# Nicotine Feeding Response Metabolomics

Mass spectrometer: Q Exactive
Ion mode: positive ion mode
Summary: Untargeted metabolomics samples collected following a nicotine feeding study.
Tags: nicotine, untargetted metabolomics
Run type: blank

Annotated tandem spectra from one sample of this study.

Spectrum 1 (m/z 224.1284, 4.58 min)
• 58.066 — 15 C3H8N+
• 60.081 — 9 C3H10N+
• 72.937 — 3
• 79.054 — 9 C6H7+
• 84.960 — 4
• 90.977 — 3
• 91.054 — 4 C7H7+
• 93.070 — 31 C7H9+
• 94.073 — 3
• 95.049 — 2
• 95.086 — 2
• 113.964 — 31
• 114.957 — 3
• 117.980 — 4
• 119.049 — 3 C8H7O+
• 120.053 — 2
• 121.065 — 21 C8H9O+
• 122.069 — 2
• 131.975 — 9
• 132.967 — 2
• 137.965 — 2
• 140.996 — 3
• 141.959 — 24
• 154.990 — 2
• 155.975 — 10
• 156.983 — 4
• 159.969 — 21
• 161.970 — 6
• 162.008 — 5
• 165.055 — 46 C9H9O3+
• 166.058 — 5
• 174.993 — 2
• 177.957 — 6
• 182.985 — 5
• 200.973 — 9
• 224.128 — 100 C12H18NO3+ (precursor)
Which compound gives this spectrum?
The ion is C12H18NO3+.

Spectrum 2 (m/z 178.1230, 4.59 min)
• 56.956 — 4
• 58.066 — 26 C3H8N+
• 64.978 — 6
• 67.017 — 4 C4H3O+
• 81.993 — 5
• 88.022 — 23
• 91.054 — 12 C7H7+
• 94.962 — 4
• 119.050 — 50 C8H7O+
• 121.043 — 5
• 121.065 — 7 C8H9O+
• 121.101 — 5 C9H13+
• 137.097 — 15 C9H13O+
• 155.975 — 6
• 178.123 — 100 C11H16NO+ (precursor)
Identity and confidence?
The ion is C11H16NO+.
Ranked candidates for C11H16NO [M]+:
- trimethyl(phenacyl)azanium, C[N+](C)(C)CC(=O)c1ccccc1: 30%
- (2-formylphenyl)methyl-trimethylazanium, C[N+](C)(C)Cc1ccccc1C=O: 23%
- (3-formylphenyl)methyl-trimethylazanium, C[N+](C)(C)Cc1cccc(C=O)c1: 8%
- (4-formylphenyl)methyl-trimethylazanium, C[N+](C)(C)Cc1ccc(C=O)cc1: 5%
- something else: 34%

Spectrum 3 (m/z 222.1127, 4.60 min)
• 58.066 — 55 C3H8N+
• 59.073 — 5
• 60.081 — 5 C3H10N+
• 72.937 — 1
• 79.054 — 4 C6H7+
• 90.977 — 3
• 91.054 — 16 C7H7+
• 93.070 — 9 C7H9+
• 111.969 — 3
• 112.967 — 2
• 113.964 — 25
• 118.042 — 2
• 119.049 — 52 C8H7O+
• 120.053 — 5
• 121.065 — 8 C8H9O+
• 125.940 — 1
• 131.975 — 6
• 135.045 — 11 C8H7O2+
• 139.964 — 3
• 141.959 — 23
• 154.991 — 3
• 155.975 — 9
• 156.983 — 3
• 157.974 — 2
• 158.973 — 1
• 159.969 — 20
• 163.039 — 14 C9H7O3+
• 164.043 — 2
• 165.055 — 19 C9H9O3+
• 177.957 — 2
• 178.123 — 52 C11H16NO+
• 178.991 — 2
• 179.126 — 6
• 182.986 — 7
• 200.973 — 7
• 222.113 — 100 C12H16NO3+ (precursor)
Which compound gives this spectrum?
The ion is C12H16NO3+.

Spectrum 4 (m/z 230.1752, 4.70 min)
• 69.070 — 3
• 76.049 — 2
• 81.070 — 2
• 83.086 — 3
• 85.065 — 6 C5H9O+
• 93.070 — 3
• 95.086 — 3
• 97.065 — 4 C6H9O+
• 107.085 — 5 C8H11+
• 109.101 — 10 C8H13+
• 111.081 — 8 C7H11O+
• 119.086 — 6 C9H11+
• 121.101 — 28 C9H13+
• 135.117 — 6 C10H15+
• 137.097 — 41 C9H13O+
• 138.100 — 4
• 149.133 — 15 C11H17+
• 150.136 — 3
• 153.127 — 4 C10H17O+
• 155.107 — 7 C9H15O2+
• 159.117 — 4
• 167.143 — 3
• 169.064 — 2
• 177.128 — 35 C12H17O+
• 178.131 — 4
• 195.139 — 100 C12H19O2+
• 196.142 — 12
• 204.224 — 2
• 213.149 — 12 C12H21O3+
Best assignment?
Ion C12H24NO3+, likely [M+NH4]+ of C12H20O3; structure open. Class: Lactones.

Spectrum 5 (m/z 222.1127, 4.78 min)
• 58.066 — 62 C3H8N+
• 59.074 — 4
• 60.081 — 5 C3H10N+
• 72.937 — 5
• 79.054 — 3 C6H7+
• 90.977 — 2
• 91.054 — 15 C7H7+
• 91.890 — 3
• 93.070 — 11 C7H9+
• 111.969 — 5
• 113.964 — 53
• 118.042 — 4
• 119.049 — 58 C8H7O+
• 120.053 — 5
• 121.065 — 12 C8H9O+
• 123.081 — 6 C8H11O+
• 131.975 — 17
• 135.044 — 19 C8H7O2+
• 139.964 — 3
• 141.959 — 47
• 154.990 — 5
• 155.975 — 14
• 156.983 — 4
• 157.974 — 7
• 159.969 — 47
• 163.039 — 16 C9H7O3+
• 163.112 — 3 C11H15O+
• 165.055 — 15 C9H9O3+
• 174.994 — 3
• 177.957 — 10
• 178.123 — 55 C11H16NO+
• 179.126 — 8
• 182.962 — 3
• 182.986 — 13
• 200.973 — 13
• 222.113 — 100 C12H16NO3+ (precursor)
What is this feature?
The ion is C12H16NO3+.

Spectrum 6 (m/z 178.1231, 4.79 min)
• 58.066 — 20 C3H8N+
• 59.073 — 4
• 64.978 — 7
• 88.022 — 14
• 91.054 — 15 C7H7+
• 101.992 — 4
• 113.964 — 8
• 119.049 — 39 C8H7O+
• 120.053 — 5
• 121.065 — 6 C8H9O+
• 121.101 — 5 C9H13+
• 131.975 — 10
• 133.102 — 6 C10H13+
• 137.096 — 7 C9H13O+
• 146.962 — 5
• 155.975 — 5
• 178.123 — 100 C11H16NO+ (precursor)
Best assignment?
The ion is C11H16NO+.
Ranked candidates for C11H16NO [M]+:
- trimethyl(phenacyl)azanium, C[N+](C)(C)CC(=O)c1ccccc1: 30%
- (2-formylphenyl)methyl-trimethylazanium, C[N+](C)(C)Cc1ccccc1C=O: 23%
- (3-formylphenyl)methyl-trimethylazanium, C[N+](C)(C)Cc1cccc(C=O)c1: 8%
- (4-formylphenyl)methyl-trimethylazanium, C[N+](C)(C)Cc1ccc(C=O)cc1: 5%
- something else: 34%

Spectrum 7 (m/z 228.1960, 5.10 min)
• 55.055 — 23 C4H7+
• 67.055 — 30 C5H7+
• 69.070 — 20 C5H9+
• 79.055 — 7 C6H7+
• 81.070 — 42 C6H9+
• 83.086 — 43 C6H11+
• 85.065 — 8 C5H9O+
• 90.977 — 8
• 93.070 — 11 C7H9+
• 95.086 — 100 C7H11+
• 96.089 — 7
• 97.065 — 10 C6H9O+
• 97.101 — 30 C7H13+
• 107.086 — 11 C8H11+
• 109.101 — 77 C8H13+
• 111.081 — 12 C7H11O+
• 116.952 — 14
• 118.968 — 6
• 119.086 — 14 C9H11+
• 119.975 — 16
• 121.102 — 8 C9H13+
• 123.081 — 7 C8H11O+
• 123.117 — 9 C9H15+
• 133.102 — 24 C10H13+
• 137.097 — 14
• 147.117 — 15 C11H15+
• 149.133 — 7 C11H17+
• 151.112 — 8 C10H15O+
• 151.149 — 10 C11H19+
• 163.941 — 8
• 163.965 — 23
• 175.149 — 61 C13H19+
• 176.152 — 9
• 193.159 — 24 C13H21O+
• 211.170 — 9 C13H23O2+
• 228.196 — 12 C13H26NO2+ (precursor)
Identity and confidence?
The ion is C13H26NO2+. Class: Fatty Acyls.

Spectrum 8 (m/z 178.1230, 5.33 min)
• 58.066 — 23 C3H8N+
• 62.063 — 3
• 64.978 — 4
• 88.022 — 16
• 91.054 — 10 C7H7+
• 113.964 — 20
• 119.049 — 42 C8H7O+
• 121.065 — 7 C8H9O+
• 131.975 — 14
• 146.961 — 5
• 154.990 — 4
• 155.975 — 8
• 178.123 — 100 C11H16NO+ (precursor)
What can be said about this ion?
The ion is C11H16NO+.
Ranked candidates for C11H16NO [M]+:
- trimethyl(phenacyl)azanium, C[N+](C)(C)CC(=O)c1ccccc1: 26%
- (2-formylphenyl)methyl-trimethylazanium, C[N+](C)(C)Cc1ccccc1C=O: 20%
- (3-formylphenyl)methyl-trimethylazanium, C[N+](C)(C)Cc1cccc(C=O)c1: 13%
- [(E)-2-(4-hydroxyphenyl)ethenyl]-trimethylazanium, C[N+](C)(C)C=Cc1ccc(O)cc1: 12%
- (4-formylphenyl)methyl-trimethylazanium, C[N+](C)(C)Cc1ccc(C=O)cc1: 5%
- something else: 24%

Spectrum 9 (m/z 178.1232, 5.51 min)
• 57.991 — 3
• 58.066 — 17 C3H8N+
• 59.073 — 6
• 88.022 — 16
• 91.054 — 8 C7H7+
• 109.102 — 4 C8H13+
• 111.969 — 5
• 113.964 — 16
• 119.049 — 41 C8H7O+
• 121.101 — 5 C9H13+
• 121.149 — 4
• 131.975 — 11
• 137.097 — 8 C9H13O+
• 150.027 — 5
• 178.123 — 100 C11H16NO+ (precursor)
What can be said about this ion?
The ion is C11H16NO+.
Ranked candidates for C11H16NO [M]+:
- trimethyl(phenacyl)azanium, C[N+](C)(C)CC(=O)c1ccccc1: 30%
- (2-formylphenyl)methyl-trimethylazanium, C[N+](C)(C)Cc1ccccc1C=O: 23%
- (3-formylphenyl)methyl-trimethylazanium, C[N+](C)(C)Cc1cccc(C=O)c1: 8%
- (4-formylphenyl)methyl-trimethylazanium, C[N+](C)(C)Cc1ccc(C=O)cc1: 5%
- something else: 34%

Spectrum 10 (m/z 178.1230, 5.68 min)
• 58.066 — 22 C3H8N+
• 59.017 — 4
• 64.016 — 4
• 64.978 — 6
• 72.937 — 5
• 79.881 — 4
• 88.022 — 19
• 91.054 — 7 C7H7+
• 95.086 — 6 C7H11+
• 100.881 — 4
• 105.070 — 5 C8H9+
• 113.964 — 15
• 119.049 — 49 C8H7O+
• 120.053 — 6
• 121.065 — 9 C8H9O+
• 121.151 — 4
• 128.951 — 6
• 131.975 — 12
• 137.097 — 8 C9H13O+
• 146.962 — 4
• 150.962 — 5
• 154.991 — 6
• 155.975 — 7
• 168.972 — 5
• 178.123 — 100 C11H16NO+ (precursor)
Annotation?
The ion is C11H16NO+.
Ranked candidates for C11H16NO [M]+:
- trimethyl(phenacyl)azanium, C[N+](C)(C)CC(=O)c1ccccc1: 30%
- (2-formylphenyl)methyl-trimethylazanium, C[N+](C)(C)Cc1ccccc1C=O: 23%
- (3-formylphenyl)methyl-trimethylazanium, C[N+](C)(C)Cc1cccc(C=O)c1: 8%
- (4-formylphenyl)methyl-trimethylazanium, C[N+](C)(C)Cc1ccc(C=O)cc1: 5%
- something else: 34%

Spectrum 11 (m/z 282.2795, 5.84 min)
• 55.055 — 10 C4H7+
• 57.070 — 11 C4H9+
• 60.045 — 16 C2H6NO+
• 69.070 — 30 C5H9+
• 71.086 — 6 C5H11+
• 74.929 — 5
• 79.054 — 5 C6H7+
• 83.086 — 25 C6H11+
• 90.977 — 12
• 95.086 — 7 C7H11+
• 97.101 — 21 C7H13+
• 111.117 — 14 C8H15+
• 116.880 — 6
• 140.985 — 5
• 240.269 — 19 C16H34N+
• 282.279 — 100 C18H36NO+ (precursor)
Best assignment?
The ion is C18H36NO+.
Ranked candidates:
- N-[(E)-hexadec-2-enyl]acetamide, CCCCCCCCCCCCCC=CCNC(C)=O as [M+H]+: 38%
- N-[(2S,3R)-3-hydroxyhexadecan-2-yl]acetamide, CCCCCCCCCCCCCC(O)C(C)NC(C)=O as [M+H-H2O]+: 8%
- something else: 54%

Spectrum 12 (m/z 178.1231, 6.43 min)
• 58.066 — 20 C3H8N+
• 58.992 — 4
• 59.073 — 6
• 67.028 — 4
• 73.029 — 6
• 88.022 — 19
• 91.054 — 11 C7H7+
• 93.081 — 6
• 113.964 — 24
• 119.050 — 49 C8H7O+
• 121.065 — 6 C8H9O+
• 148.001 — 5
• 172.793 — 6
• 178.123 — 100 C11H16NO+ (precursor)
Which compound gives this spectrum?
The ion is C11H16NO+.
Ranked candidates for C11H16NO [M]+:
- trimethyl(phenacyl)azanium, C[N+](C)(C)CC(=O)c1ccccc1: 26%
- (2-formylphenyl)methyl-trimethylazanium, C[N+](C)(C)Cc1ccccc1C=O: 20%
- (3-formylphenyl)methyl-trimethylazanium, C[N+](C)(C)Cc1cccc(C=O)c1: 13%
- [(E)-2-(4-hydroxyphenyl)ethenyl]-trimethylazanium, C[N+](C)(C)C=Cc1ccc(O)cc1: 12%
- (4-formylphenyl)methyl-trimethylazanium, C[N+](C)(C)Cc1ccc(C=O)cc1: 5%
- something else: 24%

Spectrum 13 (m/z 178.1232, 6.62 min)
• 58.066 — 21 C3H8N+
• 60.971 — 5
• 73.029 — 7
• 88.022 — 20
• 91.054 — 8 C7H7+
• 94.864 — 5
• 97.971 — 6
• 113.964 — 19
• 119.049 — 37 C8H7O+
• 128.951 — 6
• 132.868 — 5
• 137.097 — 7 C9H13O+
• 138.092 — 5 C8H12NO+
• 141.186 — 5
• 178.123 — 100 C11H16NO+ (precursor)
Best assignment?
The ion is C11H16NO+.
Ranked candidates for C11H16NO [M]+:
- trimethyl(phenacyl)azanium, C[N+](C)(C)CC(=O)c1ccccc1: 26%
- (2-formylphenyl)methyl-trimethylazanium, C[N+](C)(C)Cc1ccccc1C=O: 20%
- (3-formylphenyl)methyl-trimethylazanium, C[N+](C)(C)Cc1cccc(C=O)c1: 13%
- [(E)-2-(4-hydroxyphenyl)ethenyl]-trimethylazanium, C[N+](C)(C)C=Cc1ccc(O)cc1: 12%
- (4-formylphenyl)methyl-trimethylazanium, C[N+](C)(C)Cc1ccc(C=O)cc1: 5%
- something else: 24%

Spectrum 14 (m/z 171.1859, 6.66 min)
• 72.045 — 9
• 72.081 — 11 C4H10N+
• 83.086 — 2
• 86.097 — 7 C5H12N+
• 88.953 — 2
• 89.071 — 11
• 100.112 — 100 C6H14N+
• 101.116 — 7
• 128.144 — 6 C8H18N+
• 130.062 — 7
• 142.147 — 10
• 148.977 — 4
• 149.941 — 5
• 171.186 — 8 C10H23N2+ (precursor)
Identity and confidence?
Ion C10H23N2+, likely [M+H]+ of C10H22N2; structure open.

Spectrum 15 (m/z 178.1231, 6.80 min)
• 50.895 — 4
• 58.066 — 21 C3H8N+
• 68.072 — 5
• 73.029 — 7
• 81.046 — 5
• 88.022 — 22
• 91.054 — 19 C7H7+
• 113.964 — 24
• 115.925 — 6
• 119.050 — 41 C8H7O+
• 121.065 — 8 C8H9O+
• 124.127 — 6
• 132.047 — 5
• 137.096 — 7 C9H13O+
• 178.123 — 100 C11H16NO+ (precursor)
Best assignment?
The ion is C11H16NO+.
Ranked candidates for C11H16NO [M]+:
- trimethyl(phenacyl)azanium, C[N+](C)(C)CC(=O)c1ccccc1: 26%
- (2-formylphenyl)methyl-trimethylazanium, C[N+](C)(C)Cc1ccccc1C=O: 20%
- (3-formylphenyl)methyl-trimethylazanium, C[N+](C)(C)Cc1cccc(C=O)c1: 13%
- [(E)-2-(4-hydroxyphenyl)ethenyl]-trimethylazanium, C[N+](C)(C)C=Cc1ccc(O)cc1: 12%
- (4-formylphenyl)methyl-trimethylazanium, C[N+](C)(C)Cc1ccc(C=O)cc1: 5%
- something else: 24%

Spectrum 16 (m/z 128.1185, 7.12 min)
• 55.015 — 3
• 58.066 — 9 C3H8N+
• 59.061 — 24 C2H7N2+
• 60.045 — 26
• 70.066 — 50 C4H8N+
• 71.050 — 4
• 72.079 — 4
• 72.081 — 6 C4H10N+
• 83.061 — 15 C4H7N2+
• 85.076 — 26 C4H9N2+
• 86.007 — 6
• 86.060 — 9
• 86.071 — 4
• 86.097 — 5 C5H12N+
• 87.092 — 6 C4H11N2+
• 88.076 — 6
• 94.066 — 4
• 98.014 — 4
• 111.092 — 100 C6H11N2+
• 111.969 — 5
• 112.095 — 10
• 128.119 — 10 C6H14N3+ (precursor)
What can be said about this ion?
The ion is C6H14N3+.
Ranked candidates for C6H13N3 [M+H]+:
- 2-(2-methyl-4,5-dihydroimidazol-1-yl)ethanamine, CC1=NCCN1CCN: 10%
- something else: 90%

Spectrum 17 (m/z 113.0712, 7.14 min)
• 55.055 — 2 C4H7+
• 56.050 — 4 C3H6N+
• 58.066 — 12 C3H8N+
• 59.061 — 2
• 60.045 — 2 C2H6NO+
• 68.050 — 3 C4H6N+
• 69.045 — 43 C3H5N2+
• 69.070 — 2
• 70.065 — 30 C4H8N+
• 71.030 — 2
• 71.061 — 3 C3H7N2+
• 71.069 — 1
• 72.081 — 22
• 72.938 — 2
• 79.054 — 4
• 81.058 — 2
• 81.104 — 1
• 83.061 — 8 C4H7N2+
• 85.076 — 5 C4H9N2+
• 86.060 — 5 C4H8NO+
• 86.097 — 3
• 89.002 — 4
• 90.001 — 2
• 91.001 — 3
• 91.891 — 3
• 95.061 — 11 C5H7N2+
• 96.081 — 29
• 97.076 — 1
• 97.084 — 3
• 98.007 — 4
• 113.071 — 100 C5H9N2O+ (precursor)
What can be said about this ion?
Ion C5H9N2O+, likely [M+H]+ of C5H8N2O; structure open.
Ranked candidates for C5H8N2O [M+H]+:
- morpholine-4-carbonitrile, N#CN1CCOCC1: 46%
- OCCn1ccnc1: 8%
- 2,3,7,7a-tetrahydroimidazo[5,1-b][1,3]oxazole, C1=NCC2OCCN12: 3%
- something else: 43%

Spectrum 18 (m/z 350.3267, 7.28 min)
• 57.070 — 10 C4H9+
• 71.086 — 11 C5H11+
• 84.912 — 4
• 85.102 — 6 C6H13+
• 89.060 — 100
• 89.095 — 3
• 90.063 — 6
• 90.977 — 26
• 91.890 — 4
• 107.071 — 7 C4H11O3+
• 108.072 — 4
• 133.086 — 15
• 151.097 — 97 C6H15O4+
• 152.100 — 6
• 184.890 — 5
• 240.903 — 6
• 259.709 — 4
Annotation?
Ion C19H44NO4+, likely [M+NH4]+ of C19H40O4; structure open.
Ranked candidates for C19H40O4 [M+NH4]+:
- 2-[2-(2-tridecoxyethoxy)ethoxy]ethanol, CCCCCCCCCCCCCOCCOCCOCCO: 50%
- 2-[2-(2-tridecan-2-yloxyethoxy)ethoxy]ethanol, CCCCCCCCCCCC(C)OCCOCCOCCO: 9%
- something else: 41%
